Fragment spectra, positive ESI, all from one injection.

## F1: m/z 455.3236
- 70.066;100 = C4H8N+
- 72.081;22 = C4H10N+
- 86.097;26 = C5H12N+
- 98.060;5 = C5H8NO+
- 146.118;12 = C7H16NO2+
- 169.134;44 = C9H17N2O+
- 183.150;19 = C10H19N2O+
- 197.129;28 = C10H17N2O2+
- 211.144;27 = C11H19N2O2+
- 243.171;17 = C12H23N2O3+
- 245.186;9 = C12H25N2O3+
- 310.212;12 = C16H28N3O3+ loss of C7H15NO2
- 342.240;24 = C17H32N3O4+ loss of C6H11NO
- 455.324;20 = precursor
Assignment: Ion C23H43N4O5+, likely [M+H]+ of C23H42N4O5; structure open. Confidence 1.00. RT 8.6 min.

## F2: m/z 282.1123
- 119.049;14 = C8H7O+ loss of C9H9NO2
- 120.081;4 = C8H10N+ loss of C9H6O3
- 147.044;100 = C9H7O2+ loss of C8H9NO
Assignment: Ion formula C17H16NO3+; adduct and structure open. Confidence 0.97. RT 8.8 min.

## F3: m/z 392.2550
- 70.066;5 = C4H8N+
- 72.081;43 = C4H10N+
- 86.097;100 = C5H12N+
- 120.081;60 = C8H10N+
- 180.102;49 = C10H14NO2+
- 185.165;51 = C10H21N2O+
- 213.160;19 = C11H21N2O2+ loss of C10H13NO2
- 279.170;5 = C15H23N2O3+ loss of C6H11NO
Assignment: Ion C21H34N3O4+, likely [M+H]+ of C21H33N3O4; structure open. Confidence 0.98. RT 8.6 min.

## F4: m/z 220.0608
- 84.045;5 = C4H6NO+ loss of C7H4O3
- 103.054;6 = C8H7+ loss of C3H3NO4
- 118.065;16 = C8H8N+ loss of C3H2O4
- 130.065;3 = C9H8N+ loss of C2H2O4
- 131.049;20 = C9H7O+ loss of C2H3NO3
- 132.053;3
- 136.040;7 = C7H6NO2+ loss of C4H4O2
- 146.060;20 = C9H8NO+ loss of C2H2O3
- 148.076;10 = C9H10NO+ loss of C2O3
- 164.034;14 = C8H6NO3+ loss of C3H4O
- 174.055;57 = C10H8NO2+ loss of CH2O2
- 176.034;10 = C9H6NO3+ loss of C2H4O
- 190.050;4 = C10H8NO3+ loss of CH2O
- 192.066;26 = C10H10NO3+ loss of CO
- 202.050;76 = C11H8NO3+ loss of H2O
- 202.123;4
- 220.061;100 = precursor
Assignment: Ion formula C11H10NO4+; adduct and structure open. Confidence 1.00. RT 8.7 min.

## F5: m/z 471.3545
- 72.081;25 = C4H10N+
- 86.097;100 = C5H12N+
- 146.118;24 = C7H16NO2+
- 147.044;6 = C9H7O2+
- 185.165;26 = C10H21N2O+
- 199.181;15 = C11H23N2O+
- 213.160;22 = C11H21N2O2+
- 227.176;16 = C12H23N2O2+
- 245.186;12 = C12H25N2O3+
- 259.202;17 = C13H27N2O3+
- 326.244;5 = C17H32N3O3+ loss of C7H15NO2
Assignment: Ion C24H47N4O5+, likely [M+H]+ of C24H46N4O5; structure open. Class: Polypeptides. Confidence 0.93. RT 8.8 min.

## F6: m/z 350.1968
- 105.070;5 = C8H9+
- 119.073;8
- 120.081;17 = C8H10N+
- 130.065;9 = C9H8N+
- 156.081;6 = C11H10N+ loss of C8H18O5
- 268.170;9 = C18H22NO+ loss of CH6O4
- 286.180;54 = C18H24NO2+ loss of CH2O2 + H2O
- 304.191;100 = C18H26NO3+ loss of CH2O2
- 350.197;33 = precursor
Assignment: Ion C19H28NO5+, likely [M+H]+ of C19H27NO5; structure open. Confidence 0.92. RT 8.8 min.

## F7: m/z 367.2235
- 70.066;26 = C4H8N+
- 81.070;5 = C6H9+
- 84.045;6 = C4H6NO+
- 85.029;10 = C4H5O2+
- 107.086;4 = C8H11+
- 136.076;4 = C8H10NO+
- 147.092;9 = C9H11N2+
- 162.091;5 = C10H12NO+
- 164.107;7 = C10H14NO+
- 188.143;8 = C13H18N+ loss of C6H13NO5
- 190.160;7 = C13H20N+ loss of C6H11NO5
- 204.140;8
- 204.161;8
- 205.170;4 = C13H21N2+ loss of C6H10O5
- 206.154;26 = C13H20NO+ loss of C6H11NO4
- 220.170;5 = C14H22NO+ loss of C5H9NO4
- 244.170;16 = C16H22NO+ loss of C3H9NO4
- 272.164;7 = C17H22NO2+ loss of C2H9NO3
- 289.191;10 = C17H25N2O2+ loss of C2H6O3
- 290.175;21 = C17H24NO3+ loss of C2H7NO2
- 294.133;19 = C15H20NO5+ loss of C4H11N
- 298.165;7 = C15H24NO5+ loss of C4H7N
- 307.202;30 = C17H27N2O3+ loss of C2H4O2
- 318.170;18 = C18H24NO4+ loss of CH7NO
- 335.197;84 = C18H27N2O4+ loss of CH4O
- 350.197;100 = C19H28NO5+ loss of NH3
- 352.203;5
- 367.223;21 = precursor
Assignment: Ion formula C19H31N2O5+; adduct and structure open. Confidence 0.94. RT 8.5 min.

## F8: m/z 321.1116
- 84.045;45 = C4H6NO+
- 86.097;5 = C5H12N+
- 98.060;25 = C5H8NO+
- 102.055;28 = C4H8NO2+
- 104.053;73 = C4H10NS+
- 130.050;42 = C5H8NO3+ loss of C7H13NO3S
- 146.064;45 = C6H12NOS+ loss of C6H9NO5
- 148.061;100 = C5H10NO4+ loss of C7H11NO2S
- 174.059;15 = C7H12NO2S+ loss of C5H9NO4
Assignment: Ion C12H21N2O6S+, likely [M+H]+ of C12H20N2O6S; structure open. Confidence 0.97. RT 8.5 min.
Candidates for C12H20N2O6S [M+H]+, with the chance of each: CSCCC(NC(C)=O)C(=O)NC(CCC(=O)O)C(=O)O (in silico), p=0.23; something else, p=0.77

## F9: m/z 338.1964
- 71.049;9 = C4H7O+
- 83.049;68 = C5H7O+
- 86.097;100 = C5H12N+
- 91.054;11 = C7H7+
- 93.070;9 = C7H9+
- 105.070;12 = C8H9+
- 117.070;7 = C9H9+
- 119.086;15 = C9H11+
- 129.070;6 = C10H9+
- 131.086;7 = C10H11+
- 132.102;29 = C6H14NO2+
- 133.101;9 = C10H13+
- 135.081;28 = C9H11O+
- 143.085;9 = C11H11+ loss of C7H17NO5
- 147.081;28 = C10H11O+ loss of C8H17NO4
- 149.096;6 = C10H13O+ loss of C8H15NO4
- 161.060;14 = C10H9O2+ loss of C8H19NO3
- 161.096;60 = C11H13O+ loss of C7H15NO4
- 163.039;12 = C9H7O3+ loss of C9H21NO2
- 165.091;17 = C10H13O2+ loss of C8H15NO3
- 189.091;26 = C12H13O2+ loss of C6H15NO3
- 207.102;24 = C12H15O3+ loss of C6H13NO2
- 262.180;21 = C16H24NO2+ loss of C2H4O3
- 274.180;22 = C17H24NO2+ loss of CH2O2 + H2O
- 292.191;17 = C17H26NO3+ loss of CH2O2
- 308.186;11 = C17H26NO4+ loss of CH2O
- 320.186;22 = C18H26NO4+ loss of H2O
- 338.197;15 = precursor
Assignment: Ion formula C18H28NO5+; adduct and structure open. Class: Carboxylic acids and derivatives. Confidence 1.00. RT 8.7 min.
Candidates for C18H27NO5 [M+H]+, with the chance of each: CCC(C)C(NC(=O)CC1CCC(=O)C1CC=CCC=O)C(=O)O, p=0.12; something else, p=0.88

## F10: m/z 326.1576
- 72.081;1 = C4H10N+
- 81.034;2 = C5H5O+
- 84.045;2 = C4H6NO+
- 85.029;1 = C4H5O2+
- 86.097;3 = C5H12N+
- 97.029;1 = C5H5O2+
- 109.028;1 = C6H5O2+
- 123.080;1 = C8H11O+
- 135.044;1 = C8H7O2+ loss of C6H18NNaO4
- 136.048;1
- 137.060;1 = C8H9O2+ loss of C6H16NNaO4
- 138.053;1 = C5H9NNaO2+ loss of C9H16O4
- 146.032;1
- 154.087;1 = C8H12NO2+ loss of C6H13NaO4
- 163.039;7 = C9H7O3+ loss of C5H18NNaO3
- 164.043;10
- 164.071;1 = C9H10NO2+ loss of C5H15NaO4
- 182.081;1 = C9H12NO3+ loss of C5H13NaO3
- 193.083;1 = C9H14NaO3+ loss of C5H11NO3
- 211.095;6 = C9H16NaO4+ loss of C5H9NO2
- 280.152;24 = C13H23NNaO4+ loss of CH2O2
- 308.083;1
- 308.147;8 = C14H23NNaO5+ loss of H2O
- 326.158;100 = precursor
Assignment: Ion C14H25NNaO6+, likely [M+Na]+ of C14H25NO6; structure open. Confidence 0.94. RT 8.9 min.

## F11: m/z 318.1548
- 80.050;4 = C5H6N+
- 81.070;5 = C6H9+
- 84.045;9 = C4H6NO+
- 86.097;8 = C5H12N+
- 93.070;4 = C7H9+
- 121.101;5 = C9H13+ loss of C5H11NO7
- 124.039;4 = C6H6NO2+ loss of C8H18O5
- 130.050;5 = C5H8NO3+ loss of C9H16O4
- 132.012;5
- 145.065;7 = C10H9O+ loss of C4H15NO6
- 159.081;7 = C11H11O+ loss of C3H13NO6
- 167.107;5 = C10H15O2+ loss of C4H9NO5
- 187.076;5 = C12H11O2+ loss of C2H13NO5
- 194.118;28 = C11H16NO2+ loss of C3H8O5
- 210.149;23 = C12H20NO2+ loss of C2H4O5
- 212.128;16 = C11H18NO3+ loss of C3H6O4
- 236.129;6 = C13H18NO3+ loss of CH6O4
- 254.139;100 = C13H20NO4+ loss of CH2O2 + H2O
- 272.145;8
- 318.156;21 = precursor
Assignment: Ion formula C14H24NO7+; adduct and structure open. Confidence 1.00. RT 8.9 min.

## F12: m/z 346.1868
- 84.045;13 = C4H6NO+
- 85.029;4 = C4H5O2+
- 93.070;4 = C7H9+
- 96.044;22 = C5H6NO+
- 121.101;8 = C9H13+
- 124.039;7 = C6H6NO2+
- 149.096;13 = C10H13O+ loss of C6H15NO6
- 194.154;6 = C12H20NO+ loss of C4H8O6
- 204.139;10 = C13H18NO+ loss of C3H10O6
- 222.149;10 = C13H20NO2+ loss of C3H8O5
- 250.144;100 = C14H20NO3+ loss of C2H8O4
- 268.154;36 = C14H22NO4+ loss of C2H6O3
- 300.180;10 = C15H26NO5+ loss of CH2O2
- 346.188;9 = precursor
Assignment: Ion C16H28NO7+, likely [M+H]+ of C16H27NO7; structure open. Confidence 1.00. RT 8.9 min.

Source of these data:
Source: Solanum lycopersicum
Acquired on: Q Exactive
Study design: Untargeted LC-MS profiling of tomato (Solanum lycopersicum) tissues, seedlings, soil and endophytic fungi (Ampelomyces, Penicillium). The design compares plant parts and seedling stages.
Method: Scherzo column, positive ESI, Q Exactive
Extract: methanol-water (1:1)
Material: Skin
Study: Tomato Endophyte Positive Mode
